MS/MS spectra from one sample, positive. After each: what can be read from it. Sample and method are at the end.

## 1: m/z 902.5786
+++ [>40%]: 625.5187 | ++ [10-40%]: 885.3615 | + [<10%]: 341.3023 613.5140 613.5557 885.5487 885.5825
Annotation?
Fragments are those of a phosphatidylinositol. Mass fits PI 38:5, C47H81O13P, as [M+NH4]+. Observed at 5.4 min.
Annotated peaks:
  885.5487 C47H82O13P+

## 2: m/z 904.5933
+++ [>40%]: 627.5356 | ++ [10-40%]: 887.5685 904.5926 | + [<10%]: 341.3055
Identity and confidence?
C47H87NO13P+; most likely C47H83O13P as [M+NH4]+. No structure assigned. Class: Glycerophospholipids. Confidence 0.99. Observed at 5.7 min.
Annotated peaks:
  341.3055 C21H41O3+
  627.5356 C41H71O4+
  887.5685 C47H84O13P+
  904.5926 precursor

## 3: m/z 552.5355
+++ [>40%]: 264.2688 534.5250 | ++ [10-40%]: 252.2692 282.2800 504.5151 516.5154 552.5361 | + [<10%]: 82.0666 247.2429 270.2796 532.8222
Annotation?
[M+H]+ of Cer 18:1;O2/17:0, C35H69NO3 (rule-based lipid annotation). Double-bond positions are not determined. Observed at 7.1 min.
Annotated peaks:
  252.2692 C17H34N+
  264.2688 C18H34N+
  270.2796 C17H36NO+
  282.2800 C18H36NO+
  504.5151 C34H66NO+
  516.5154 C35H66NO+
  534.5250 C35H68NO2+
  552.5361 precursor

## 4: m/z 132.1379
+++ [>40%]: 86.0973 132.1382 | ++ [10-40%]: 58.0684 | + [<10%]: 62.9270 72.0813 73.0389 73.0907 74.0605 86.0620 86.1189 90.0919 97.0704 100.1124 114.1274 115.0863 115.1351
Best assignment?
C7H18NO+; most likely C7H17NO as [M+H]+. No structure assigned. Class: Organonitrogen compounds. Confidence 0.92. Observed at 7.8 min.
Annotated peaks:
  86.0973 C5H12N+
  90.0919 C4H12NO+
  100.1124 C6H14N+
  114.1274 C7H16N+
  132.1382 precursor

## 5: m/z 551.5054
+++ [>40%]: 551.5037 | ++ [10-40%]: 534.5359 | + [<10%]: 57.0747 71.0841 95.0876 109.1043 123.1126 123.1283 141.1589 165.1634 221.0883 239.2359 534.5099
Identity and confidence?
No annotation. Observed at 7.9 min.

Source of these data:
Organism or sample type: Mus musculus
Health: control
Enos background: +/+
Genotype: db/m
Material: plasma
Dataset: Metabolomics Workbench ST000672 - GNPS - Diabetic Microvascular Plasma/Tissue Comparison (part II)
